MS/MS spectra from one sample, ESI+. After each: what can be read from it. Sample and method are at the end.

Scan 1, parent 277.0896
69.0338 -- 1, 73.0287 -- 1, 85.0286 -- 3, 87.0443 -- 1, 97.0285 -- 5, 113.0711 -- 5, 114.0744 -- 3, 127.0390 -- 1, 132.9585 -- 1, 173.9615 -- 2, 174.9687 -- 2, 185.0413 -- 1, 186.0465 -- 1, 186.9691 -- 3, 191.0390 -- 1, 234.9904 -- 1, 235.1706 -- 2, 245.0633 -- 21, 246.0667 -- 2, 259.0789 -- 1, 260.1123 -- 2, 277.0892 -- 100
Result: C9H18NaO8+; most likely C9H18O8 as [M+Na]+. No structure assigned. RT 0.3 min.
Candidates for C9H18O8 [M+Na]+, with the chance of each: 0.10 2-methoxy-6-(1,2,3-trihydroxypropyl)oxane-3,4,5-triol, COC1OC(C(O)C(O)CO)C(O)C(O)C1O | 0.05 COC1(CO)OC(C(O)CO)C(O)C(O)C1O (in silico) | 0.85 something else
Peak formulas, by exact mass: m/z 69.0338 C4H5O+ | m/z 73.0287 C3H5O2+ | m/z 85.0286 C4H5O2+ (loss of C5H13NaO6) | m/z 87.0443 C4H7O2+ (loss of C5H11NaO6) | m/z 97.0285 C5H5O2+ (loss of C4H13NaO6) | m/z 127.0390 C6H7O3+ (loss of C3H11NaO5) | m/z 185.0413 C6H10NaO5+ (loss of C3H8O3) | m/z 245.0633 C8H14NaO7+ (loss of CH4O) | m/z 259.0789 C9H16NaO7+ (loss of H2O) | m/z 277.0892 precursor

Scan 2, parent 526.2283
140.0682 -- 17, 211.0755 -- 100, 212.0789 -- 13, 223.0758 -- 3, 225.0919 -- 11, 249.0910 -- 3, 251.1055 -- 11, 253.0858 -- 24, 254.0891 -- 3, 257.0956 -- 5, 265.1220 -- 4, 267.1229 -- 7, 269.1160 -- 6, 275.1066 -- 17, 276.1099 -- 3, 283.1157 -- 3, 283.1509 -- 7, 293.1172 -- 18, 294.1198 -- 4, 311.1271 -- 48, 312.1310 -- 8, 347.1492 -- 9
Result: C25H36NO11+; most likely C25H32O11 as [M+NH4]+. No structure assigned. Likely class: Diarylheptanoids. RT 1.8 min.
Peak formulas, by exact mass: m/z 211.0755 C14H11O2+ | m/z 225.0919 C15H13O2+ | m/z 251.1055 C17H15O2+ | m/z 253.0858 C16H13O3+ | m/z 257.0956 C19H13O+ | m/z 267.1229 C14H19O5+ | m/z 269.1160 C17H17O3+ | m/z 275.1066 C19H15O2+ | m/z 347.1492 C19H23O6+ (loss of C6H13NO5)

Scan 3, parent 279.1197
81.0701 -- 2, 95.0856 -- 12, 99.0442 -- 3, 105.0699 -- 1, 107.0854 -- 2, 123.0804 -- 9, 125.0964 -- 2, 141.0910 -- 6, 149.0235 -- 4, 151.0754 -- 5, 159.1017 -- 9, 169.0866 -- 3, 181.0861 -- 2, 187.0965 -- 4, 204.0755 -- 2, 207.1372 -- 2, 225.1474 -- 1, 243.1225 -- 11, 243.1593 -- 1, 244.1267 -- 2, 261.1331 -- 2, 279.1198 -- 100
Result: C13H20NaO5+; most likely C13H20O5 as [M+Na]+. No structure assigned. RT 1.8 min.
Peak formulas, by exact mass: m/z 81.0701 C6H9+ (loss of C7H11NaO5) | m/z 95.0856 C7H11+ (loss of C6H9NaO5) | m/z 99.0442 C5H7O2+ (loss of C8H13NaO3) | m/z 105.0699 C8H9+ (loss of C5H11NaO5) | m/z 107.0854 C8H11+ (loss of C5H9NaO5) | m/z 123.0804 C8H11O+ (loss of C5H9NaO4) | m/z 125.0964 C8H13O+ (loss of C5H7NaO4) | m/z 141.0910 C8H13O2+ (loss of C5H7NaO3) | m/z 149.0235 C8H5O3+ (loss of C5H15NaO2) | m/z 151.0754 C9H11O2+ (loss of C4H9NaO3) | m/z 159.1017 C8H15O3+ (loss of C5H5NaO2) | m/z 169.0866 C9H13O3+ (loss of C4H7NaO2) | m/z 181.0861 C10H13O3+ (loss of C3H7NaO2) | m/z 187.0965 C9H15O4+ (loss of C4H5NaO) | m/z 204.0755 C10H13NaO3+• | m/z 243.1225 C12H19O5+ (loss of CHNa) | m/z 279.1198 precursor

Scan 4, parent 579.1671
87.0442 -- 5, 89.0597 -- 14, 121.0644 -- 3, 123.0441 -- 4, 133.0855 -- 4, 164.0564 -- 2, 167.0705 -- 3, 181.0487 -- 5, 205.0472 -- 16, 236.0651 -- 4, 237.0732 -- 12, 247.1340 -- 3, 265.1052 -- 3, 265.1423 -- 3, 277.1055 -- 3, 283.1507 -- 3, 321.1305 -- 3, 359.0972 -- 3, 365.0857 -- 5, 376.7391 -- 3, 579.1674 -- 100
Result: C25H32NaO14+; most likely C25H32O14 as [M+Na]+. No structure assigned. Likely class: Tannins. RT 1.9 min.
Candidates for C25H32O14 [M+Na]+, with the chance of each: 0.20 COc1cc(C(O)C(O)CO)ccc1OC1OC(COC(=O)c2cc(OC)c(O)c(OC)c2)C(O)C(O)C1O (in silico) | 0.80 something else
Peak formulas, by exact mass: m/z 87.0442 C4H7O2+ | m/z 89.0597 C4H9O2+ | m/z 121.0644 C8H9O+ | m/z 123.0441 C7H7O2+ | m/z 133.0855 C6H13O3+ | m/z 167.0705 C9H11O3+ | m/z 205.0472 C9H10NaO4+ | m/z 236.0651 C10H13NaO5+• | m/z 237.0732 C10H14NaO5+ | m/z 247.1340 C15H19O3+ | m/z 283.1507 C13H24NaO5+ | m/z 321.1305 C15H22NaO6+ | m/z 579.1674 precursor

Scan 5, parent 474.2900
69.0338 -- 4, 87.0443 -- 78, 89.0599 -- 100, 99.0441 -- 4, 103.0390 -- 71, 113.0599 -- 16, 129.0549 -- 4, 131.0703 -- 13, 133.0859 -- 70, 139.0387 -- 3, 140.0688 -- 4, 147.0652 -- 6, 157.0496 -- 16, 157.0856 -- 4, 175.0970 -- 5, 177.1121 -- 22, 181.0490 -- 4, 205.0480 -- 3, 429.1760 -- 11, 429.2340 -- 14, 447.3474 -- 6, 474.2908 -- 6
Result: C20H44NO11+; most likely C20H40O11 as [M+NH4]+. No structure assigned. RT 1.9 min.
Candidates for C20H40O11 [M+NH4]+, with the chance of each: 0.19 CCOC(=O)COCCOCCOCCOCCOCCOCCOCCOCCO (in silico) | 0.81 something else
Peak formulas, by exact mass: m/z 69.0338 C4H5O+ | m/z 87.0443 C4H7O2+ | m/z 89.0599 C4H9O2+ | m/z 99.0441 C5H7O2+ | m/z 103.0390 C4H7O3+ | m/z 113.0599 C6H9O2+ | m/z 131.0703 C6H11O3+ | m/z 133.0859 C6H13O3+ | m/z 147.0652 C6H11O4+ | m/z 157.0496 C7H9O4+ | m/z 175.0970 C8H15O4+ | m/z 177.1121 C8H17O4+ | m/z 181.0490 C9H9O4+ | m/z 429.2340 C18H37O11+ (loss of C2H7N) | m/z 474.2908 precursor

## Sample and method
Sample origin: Homo sapiens
Acquired on: Q Exactive
Time: day 3
Method: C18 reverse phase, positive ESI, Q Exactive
Extract: ethanol-water (9:1)
Material: oral cavity swab
Tags: SEED, untargeted metabolomics, fecal
MassIVE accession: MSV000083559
